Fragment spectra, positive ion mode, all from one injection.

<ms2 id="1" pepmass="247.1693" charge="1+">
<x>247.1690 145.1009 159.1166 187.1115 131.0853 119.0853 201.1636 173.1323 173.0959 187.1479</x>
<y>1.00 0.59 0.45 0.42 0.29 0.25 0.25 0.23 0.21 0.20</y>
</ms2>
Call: Composition C16H23O2+; not identified further. (p = 1.00). tR 540 s.
Annotated peaks: 119.0853: C9H11+; 131.0853: C10H11+; 145.1009: C11H13+; 159.1166: C12H15+ (loss of C4H8O2); 173.0959: C12H13O+ (loss of C4H10O); 173.1323: C13H17+ (loss of C3H6O2); 187.1115: C13H15O+ (loss of C3H8O); 187.1479: C14H19+ (loss of C2H4O2); 201.1636: C15H21+ (loss of CH2O2); 247.1690: precursor

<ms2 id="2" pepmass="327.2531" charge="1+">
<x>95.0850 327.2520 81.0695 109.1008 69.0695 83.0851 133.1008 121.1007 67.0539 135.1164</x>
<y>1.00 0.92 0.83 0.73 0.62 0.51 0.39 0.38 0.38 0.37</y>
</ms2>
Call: Composition C19H35O4+; not identified further. (p = 1.00). tR 540 s.
Annotated peaks: 67.0539: C5H7+; 69.0695: C5H9+; 81.0695: C6H9+; 83.0851: C6H11+; 95.0850: C7H11+; 109.1008: C8H13+; 121.1007: C9H13+; 133.1008: C10H13+; 135.1164: C10H15+; 327.2520: precursor

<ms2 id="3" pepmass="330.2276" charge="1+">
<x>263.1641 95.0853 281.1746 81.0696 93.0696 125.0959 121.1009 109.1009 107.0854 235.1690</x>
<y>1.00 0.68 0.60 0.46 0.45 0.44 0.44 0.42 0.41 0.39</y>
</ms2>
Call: C17H32NO5+; most likely C17H28O5 as [M+NH4]+. No structure assigned. (p = 0.92). tR 541 s.
Annotated peaks: 81.0696: C6H9+; 93.0696: C7H9+; 95.0853: C7H11+; 107.0854: C8H11+; 109.1009: C8H13+; 121.1009: C9H13+; 125.0959: C8H13O+; 235.1690: C15H23O2+ (loss of C2H9NO3); 263.1641: C16H23O3+ (loss of CH9NO2); 281.1746: C16H25O4+ (loss of CH7NO)

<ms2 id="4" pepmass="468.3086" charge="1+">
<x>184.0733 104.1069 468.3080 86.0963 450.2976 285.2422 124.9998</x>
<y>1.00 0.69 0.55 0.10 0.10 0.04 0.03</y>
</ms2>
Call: LPC 14:0, C22H46NO7P, [M+H]+; lysophosphatidylcholine by its class-specific fragments. tR 543 s.
Annotated peaks: 86.0963: C5H12N+; 104.1069: C5H14NO+; 184.0733: C5H15NO4P+; 285.2422: C17H33O3+; 450.2976: C22H45NO6P+ (loss of H2O); 468.3080: precursor

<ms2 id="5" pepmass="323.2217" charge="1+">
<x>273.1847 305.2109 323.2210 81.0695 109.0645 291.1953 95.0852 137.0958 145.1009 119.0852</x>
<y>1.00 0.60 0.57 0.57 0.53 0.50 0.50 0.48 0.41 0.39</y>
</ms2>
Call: Composition C19H31O4+; not identified further. (p = 1.00). tR 543 s.
Annotated peaks: 81.0695: C6H9+; 95.0852: C7H11+; 109.0645: C7H9O+; 119.0852: C9H11+; 137.0958: C9H13O+; 145.1009: C11H13+; 273.1847: C18H25O2+ (loss of CH6O2); 291.1953: C18H27O3+ (loss of CH4O); 305.2109: C19H29O3+ (loss of H2O); 323.2210: precursor

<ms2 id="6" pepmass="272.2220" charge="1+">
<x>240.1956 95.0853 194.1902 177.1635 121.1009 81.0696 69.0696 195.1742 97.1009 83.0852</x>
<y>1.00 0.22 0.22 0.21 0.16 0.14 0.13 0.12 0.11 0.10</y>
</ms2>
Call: Composition C15H30NO3+; not identified further. (p = 1.00). tR 543 s.
Annotated peaks: 69.0696: C5H9+; 81.0696: C6H9+; 83.0852: C6H11+; 95.0853: C7H11+; 97.1009: C7H13+; 121.1009: C9H13+; 177.1635: C13H21+ (loss of C2H9NO3); 194.1902: C13H24N+ (loss of C2H6O3); 195.1742: C13H23O+ (loss of C2H7NO2); 240.1956: C14H26NO2+ (loss of CH4O)

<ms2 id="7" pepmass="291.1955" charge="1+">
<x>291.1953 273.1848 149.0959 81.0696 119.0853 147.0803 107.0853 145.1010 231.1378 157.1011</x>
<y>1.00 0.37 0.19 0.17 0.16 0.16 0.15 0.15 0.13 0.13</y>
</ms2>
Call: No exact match. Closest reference: 8-[3-oxo-2-[(E)-pent-2-enyl]cyclopenten-1-yl]octanoic acid, CCC=CCC1=C(CCCCCCCC(=O)O)CCC1=O ([M+H]+ 293.2111), shifted by -2.0157 (-H2). So [M+H]+ of C18H26O3. Suggests two fewer hydrogens (one more ring or double bond). Treat the relationship as a lead only. Possibly an in-source product of scan 5. tR 544 s.
Annotated peaks: 81.0696: C6H9+; 107.0853: C8H11+; 119.0853: C9H11+; 145.1010: C11H13+; 147.0803: C10H11O+; 149.0959: C10H13O+; 157.1011: C12H13+; 231.1378: C15H19O2+ (loss of C3H8O); 273.1848: C18H25O2+ (loss of H2O); 291.1953: precursor

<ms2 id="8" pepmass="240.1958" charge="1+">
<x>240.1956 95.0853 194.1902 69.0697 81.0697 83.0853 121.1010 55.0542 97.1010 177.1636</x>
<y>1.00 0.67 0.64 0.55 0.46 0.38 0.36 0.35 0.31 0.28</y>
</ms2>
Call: Composition C14H26NO2+; not identified further. (p = 0.99). tR 544 s.
Annotated peaks: 55.0542: C4H7+; 69.0697: C5H9+; 81.0697: C6H9+; 83.0853: C6H11+; 95.0853: C7H11+; 97.1010: C7H13+; 121.1010: C9H13+; 177.1636: C13H21+ (loss of CH5NO2); 194.1902: C13H24N+ (loss of CH2O2); 240.1956: precursor

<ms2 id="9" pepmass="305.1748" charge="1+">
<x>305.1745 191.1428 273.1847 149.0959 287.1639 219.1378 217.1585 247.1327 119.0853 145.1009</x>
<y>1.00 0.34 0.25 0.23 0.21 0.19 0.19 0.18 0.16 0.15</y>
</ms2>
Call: Composition C18H25O4+; not identified further. (p = 0.98). tR 545 s.
Annotated peaks: 119.0853: C9H11+; 145.1009: C11H13+; 149.0959: C10H13O+; 191.1428: C13H19O+; 217.1585: C15H21O+ (loss of C3H4O3); 219.1378: C14H19O2+ (loss of C4H6O2); 247.1327: C15H19O3+ (loss of C3H6O); 287.1639: C18H23O3+ (loss of H2O); 305.1745: precursor

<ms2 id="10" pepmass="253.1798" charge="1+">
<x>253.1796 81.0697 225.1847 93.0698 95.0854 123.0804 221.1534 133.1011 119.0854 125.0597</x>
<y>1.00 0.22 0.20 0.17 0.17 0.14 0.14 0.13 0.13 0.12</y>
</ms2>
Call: Level 3: related to the [M+H]+ ion of b-Caryophyllene oxide, C=C1CCC2OC2(C)CCC2C1CC2(C)C, with +O2 (+31.9898 Da). Ion C15H25O3+, neutral C15H24O3. Treat the relationship as a lead only. tR 545 s.
Annotated peaks: 81.0697: C6H9+; 93.0698: C7H9+; 95.0854: C7H11+; 119.0854: C9H11+; 123.0804: C8H11O+; 125.0597: C7H9O2+; 133.1011: C10H13+; 253.1796: precursor

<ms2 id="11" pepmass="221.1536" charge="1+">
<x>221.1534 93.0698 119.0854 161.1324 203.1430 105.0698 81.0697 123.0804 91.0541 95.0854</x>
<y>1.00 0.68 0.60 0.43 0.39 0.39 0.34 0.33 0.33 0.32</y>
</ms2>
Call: Composition C14H21O2+; not identified further. (p = 1.00). tR 545 s.
Annotated peaks: 81.0697: C6H9+; 91.0541: C7H7+; 93.0698: C7H9+; 95.0854: C7H11+; 105.0698: C8H9+; 119.0854: C9H11+; 123.0804: C8H11O+ (loss of C6H10O); 161.1324: C12H17+ (loss of C2H4O2); 203.1430: C14H19O+ (loss of H2O); 221.1534: precursor

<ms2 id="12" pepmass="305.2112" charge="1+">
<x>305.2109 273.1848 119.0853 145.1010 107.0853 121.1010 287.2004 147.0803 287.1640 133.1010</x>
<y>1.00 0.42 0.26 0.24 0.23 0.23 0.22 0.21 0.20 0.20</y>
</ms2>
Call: Composition C19H29O3+; not identified further. (p = 1.00). tR 546 s.
Annotated peaks: 107.0853: C8H11+; 119.0853: C9H11+; 121.1010: C9H13+; 133.1010: C10H13+; 145.1010: C11H13+; 147.0803: C10H11O+; 273.1848: C18H25O2+ (loss of CH4O); 287.2004: C19H27O2+ (loss of H2O); 305.2109: precursor

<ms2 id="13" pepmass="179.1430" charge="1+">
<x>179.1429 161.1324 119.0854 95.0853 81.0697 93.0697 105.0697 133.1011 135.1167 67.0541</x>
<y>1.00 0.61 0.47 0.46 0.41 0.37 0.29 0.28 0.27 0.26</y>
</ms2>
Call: Composition C12H19O+; not identified further. (p = 1.00). tR 547 s.
Annotated peaks: 67.0541: C5H7+; 81.0697: C6H9+ (loss of C6H10O); 93.0697: C7H9+ (loss of C5H10O); 95.0853: C7H11+ (loss of C5H8O); 105.0697: C8H9+ (loss of C4H10O); 119.0854: C9H11+ (loss of C3H8O); 133.1011: C10H13+ (loss of C2H6O); 135.1167: C10H15+ (loss of C2H4O); 161.1324: C12H17+ (loss of H2O); 179.1429: precursor

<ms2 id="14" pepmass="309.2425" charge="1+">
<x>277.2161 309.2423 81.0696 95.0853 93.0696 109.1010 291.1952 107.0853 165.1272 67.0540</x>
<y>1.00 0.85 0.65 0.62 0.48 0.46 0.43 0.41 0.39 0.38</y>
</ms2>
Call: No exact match. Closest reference: FA 18:3;O ([M+H]+ 295.2268), shifted by +14.0157 (+CH2). Formula C19H32O3, [M+H]+. The link is tentative. tR 548 s.
Annotated peaks: 67.0540: C5H7+; 81.0696: C6H9+; 93.0696: C7H9+; 95.0853: C7H11+; 107.0853: C8H11+; 109.1010: C8H13+; 165.1272: C11H17O+; 277.2161: C18H29O2+ (loss of CH4O); 309.2423: precursor

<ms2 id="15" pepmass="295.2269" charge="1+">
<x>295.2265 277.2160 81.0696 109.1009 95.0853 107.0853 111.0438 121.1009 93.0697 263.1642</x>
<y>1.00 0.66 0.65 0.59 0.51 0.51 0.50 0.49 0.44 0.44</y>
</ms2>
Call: Composition C18H31O3+; not identified further. (p = 1.00). tR 548 s.
Annotated peaks: 81.0696: C6H9+; 93.0697: C7H9+; 95.0853: C7H11+; 107.0853: C8H11+; 109.1009: C8H13+; 111.0438: C6H7O2+; 121.1009: C9H13+; 277.2160: C18H29O2+ (loss of H2O); 295.2265: precursor

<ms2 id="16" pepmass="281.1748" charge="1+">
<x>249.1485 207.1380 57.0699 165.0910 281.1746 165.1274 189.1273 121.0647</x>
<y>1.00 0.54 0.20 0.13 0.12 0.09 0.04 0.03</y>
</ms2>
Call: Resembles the [M+H]+ spectrum of Methyl jasmonate (CCC=CCC1C(=O)CCC1CC(=O)OC, m/z 225.1485); the precursor differs by +C3H4O. Likely C16H24O4, observed as [M+H]+. The scaffold is a hypothesis. tR 549 s.
Annotated peaks: 57.0699: C4H9+; 165.0910: C10H13O2+; 165.1274: C11H17O+; 189.1273: C13H17O+ (loss of C3H8O3); 207.1380: C13H19O2+ (loss of C3H6O2); 249.1485: C15H21O3+ (loss of CH4O); 281.1746: precursor

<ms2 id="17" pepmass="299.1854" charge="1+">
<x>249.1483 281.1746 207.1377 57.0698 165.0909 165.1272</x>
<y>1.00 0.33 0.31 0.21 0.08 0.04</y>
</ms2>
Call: Composition C16H27O5+; not identified further. (p = 1.00). tR 549 s.
Annotated peaks: 57.0698: C4H9+; 165.0909: C10H13O2+; 207.1377: C13H19O2+ (loss of C3H8O3); 249.1483: C15H21O3+ (loss of CH6O2); 281.1746: C16H25O4+ (loss of H2O)

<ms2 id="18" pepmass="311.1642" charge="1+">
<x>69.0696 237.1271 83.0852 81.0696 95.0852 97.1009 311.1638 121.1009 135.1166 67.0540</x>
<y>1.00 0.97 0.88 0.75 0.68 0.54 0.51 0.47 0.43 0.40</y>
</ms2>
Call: Composition C20H23O3+; not identified further. (p = 0.97). tR 550 s.
Annotated peaks: 67.0540: C5H7+; 69.0696: C5H9+; 81.0696: C6H9+; 83.0852: C6H11+; 95.0852: C7H11+; 97.1009: C7H13+; 121.1009: C9H13+; 135.1166: C10H15+; 237.1271: C17H17O+ (loss of C3H6O2); 311.1638: precursor

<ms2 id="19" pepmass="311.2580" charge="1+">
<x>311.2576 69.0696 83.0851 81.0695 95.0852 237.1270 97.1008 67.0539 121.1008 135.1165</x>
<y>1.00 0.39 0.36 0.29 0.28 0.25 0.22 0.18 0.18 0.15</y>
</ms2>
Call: Composition C19H35O3+; not identified further. (p = 1.00). tR 550 s.
Annotated peaks: 67.0539: C5H7+; 69.0696: C5H9+; 81.0695: C6H9+; 83.0851: C6H11+; 95.0852: C7H11+; 97.1008: C7H13+; 121.1008: C9H13+; 135.1165: C10H15+; 311.2576: precursor

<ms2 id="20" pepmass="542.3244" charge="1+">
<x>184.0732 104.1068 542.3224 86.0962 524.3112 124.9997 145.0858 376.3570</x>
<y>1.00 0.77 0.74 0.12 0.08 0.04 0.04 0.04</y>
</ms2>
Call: LPC 20:5, C28H48NO7P, [M+H]+; lysophosphatidylcholine by its class-specific fragments. tR 551 s.
Annotated peaks: 86.0962: C5H12N+; 104.1068: C5H14NO+; 124.9997: C2H6O4P+; 145.0858: C7H13O3+; 184.0732: C5H15NO4P+; 376.3570: C25H46NO+; 524.3112: C28H47NO6P+ (loss of H2O); 542.3224: precursor

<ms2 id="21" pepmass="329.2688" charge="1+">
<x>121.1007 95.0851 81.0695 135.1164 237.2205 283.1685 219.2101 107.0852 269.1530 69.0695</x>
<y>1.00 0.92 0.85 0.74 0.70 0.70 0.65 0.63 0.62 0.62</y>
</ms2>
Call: Composition C19H37O4+; not identified further. Likely class: Glycerolipids. (p = 1.00). tR 552 s.
Annotated peaks: 69.0695: C5H9+; 81.0695: C6H9+; 95.0851: C7H11+; 107.0852: C8H11+; 121.1007: C9H13+; 135.1164: C10H15+; 219.2101: C16H27+; 237.2205: C16H29O+ (loss of C3H8O3)

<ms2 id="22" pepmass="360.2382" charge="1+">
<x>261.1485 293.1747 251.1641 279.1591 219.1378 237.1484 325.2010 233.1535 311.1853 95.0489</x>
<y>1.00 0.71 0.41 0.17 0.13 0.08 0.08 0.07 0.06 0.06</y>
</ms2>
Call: C18H34NO6+; most likely C18H30O6 as [M+NH4]+. No structure assigned. (p = 1.00). tR 553 s.
Annotated peaks: 95.0489: C6H7O+; 233.1535: C15H21O2+; 251.1641: C15H23O3+; 261.1485: C16H21O3+ (loss of C2H13NO3); 279.1591: C16H23O4+ (loss of C2H11NO2); 293.1747: C17H25O4+ (loss of CH9NO2); 311.1853: C17H27O5+ (loss of CH7NO); 325.2010: C18H29O5+ (loss of H2O + NH3)

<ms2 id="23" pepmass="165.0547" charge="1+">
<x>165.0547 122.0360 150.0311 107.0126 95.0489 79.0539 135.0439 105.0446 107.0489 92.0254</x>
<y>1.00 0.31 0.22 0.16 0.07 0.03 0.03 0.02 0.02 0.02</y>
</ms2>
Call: No annotation. tR 555 s.

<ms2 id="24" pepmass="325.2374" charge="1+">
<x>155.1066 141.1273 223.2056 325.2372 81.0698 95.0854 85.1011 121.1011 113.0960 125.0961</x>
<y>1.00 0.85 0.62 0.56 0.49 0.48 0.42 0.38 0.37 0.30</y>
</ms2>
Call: Composition C19H33O4+; not identified further. (p = 0.99). tR 557 s.
Annotated peaks: 81.0698: C6H9+; 85.1011: C6H13+; 95.0854: C7H11+; 113.0960: C7H13O+; 121.1011: C9H13+; 125.0961: C8H13O+; 141.1273: C9H17O+; 155.1066: C9H15O2+; 223.2056: C15H27O+; 325.2372: precursor

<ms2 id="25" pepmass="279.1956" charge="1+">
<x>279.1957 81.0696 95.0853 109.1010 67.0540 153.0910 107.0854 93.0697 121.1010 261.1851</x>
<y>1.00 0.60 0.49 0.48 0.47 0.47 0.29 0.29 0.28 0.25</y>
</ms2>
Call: Composition C17H27O3+; not identified further. (p = 1.00). tR 558 s.
Annotated peaks: 67.0540: C5H7+; 81.0696: C6H9+; 93.0697: C7H9+; 95.0853: C7H11+; 107.0854: C8H11+; 109.1010: C8H13+; 121.1010: C9H13+; 153.0910: C9H13O2+; 261.1851: C17H25O2+ (loss of H2O); 279.1957: precursor

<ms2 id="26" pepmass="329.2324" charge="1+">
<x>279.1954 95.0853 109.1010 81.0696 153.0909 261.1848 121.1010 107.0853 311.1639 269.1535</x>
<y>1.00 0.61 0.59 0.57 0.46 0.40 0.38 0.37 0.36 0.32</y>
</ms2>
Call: C18H33O5+; most likely C18H32O5 as [M+H]+. No structure assigned. (p = 0.84). tR 558 s.
Annotated peaks: 81.0696: C6H9+; 95.0853: C7H11+; 107.0853: C8H11+; 109.1010: C8H13+; 121.1010: C9H13+; 153.0909: C9H13O2+; 261.1848: C17H25O2+ (loss of CH8O3); 279.1954: C17H27O3+ (loss of CH6O2)

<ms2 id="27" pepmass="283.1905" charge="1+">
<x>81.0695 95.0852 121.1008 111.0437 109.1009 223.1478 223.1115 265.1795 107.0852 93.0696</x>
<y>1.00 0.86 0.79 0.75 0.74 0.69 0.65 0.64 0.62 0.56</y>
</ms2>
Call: Composition C16H27O4+; not identified further. (p = 0.99). tR 558 s.
Annotated peaks: 81.0695: C6H9+; 93.0696: C7H9+; 95.0852: C7H11+; 107.0852: C8H11+; 109.1009: C8H13+; 111.0437: C6H7O2+; 121.1008: C9H13+; 265.1795: C16H25O3+ (loss of H2O)

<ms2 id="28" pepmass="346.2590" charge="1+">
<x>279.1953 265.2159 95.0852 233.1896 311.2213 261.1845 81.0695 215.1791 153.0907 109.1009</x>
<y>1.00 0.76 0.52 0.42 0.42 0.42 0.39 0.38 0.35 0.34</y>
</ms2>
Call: Composition C18H36NO5+; not identified further. (p = 1.00). tR 558 s.
Annotated peaks: 81.0695: C6H9+; 95.0852: C7H11+; 109.1009: C8H13+; 153.0907: C9H13O2+; 215.1791: C16H23+; 233.1896: C16H25O+; 261.1845: C17H25O2+ (loss of CH11NO3); 265.2159: C17H29O2+ (loss of CH7NO3); 279.1953: C17H27O3+ (loss of CH9NO2); 311.2213: C18H31O4+ (loss of H2O + NH3)

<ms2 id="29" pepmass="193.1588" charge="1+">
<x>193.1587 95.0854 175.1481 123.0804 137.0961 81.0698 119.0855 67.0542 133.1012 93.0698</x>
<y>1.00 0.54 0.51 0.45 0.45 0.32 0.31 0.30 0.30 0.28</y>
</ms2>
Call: Composition C13H21O+; not identified further. (p = 1.00). tR 559 s.
Annotated peaks: 67.0542: C5H7+; 81.0698: C6H9+; 93.0698: C7H9+; 95.0854: C7H11+ (loss of C6H10O); 119.0855: C9H11+ (loss of C4H10O); 123.0804: C8H11O+ (loss of C5H10); 133.1012: C10H13+ (loss of C3H8O); 137.0961: C9H13O+ (loss of C4H8); 175.1481: C13H19+ (loss of H2O); 193.1587: precursor

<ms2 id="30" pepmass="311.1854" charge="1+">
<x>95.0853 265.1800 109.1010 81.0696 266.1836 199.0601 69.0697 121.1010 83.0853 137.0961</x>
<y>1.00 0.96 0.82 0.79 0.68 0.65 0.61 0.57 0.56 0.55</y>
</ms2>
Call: Best ion formula, uncertain: C17H27O5+. (p = 0.89). tR 559 s.
Annotated peaks: 69.0697: C5H9+; 81.0696: C6H9+; 83.0853: C6H11+; 95.0853: C7H11+; 109.1010: C8H13+; 121.1010: C9H13+; 137.0961: C9H13O+; 199.0601: C9H11O5+; 265.1800: C16H25O3+ (loss of CH2O2)

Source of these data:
Acquired on: Orbitrap Fusion Lumos
Study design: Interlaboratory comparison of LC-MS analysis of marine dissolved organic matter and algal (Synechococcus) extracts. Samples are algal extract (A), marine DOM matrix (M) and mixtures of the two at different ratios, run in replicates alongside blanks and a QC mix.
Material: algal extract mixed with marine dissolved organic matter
Method: positive mode, MS2, Orbitrap Fusion Lumos
Title: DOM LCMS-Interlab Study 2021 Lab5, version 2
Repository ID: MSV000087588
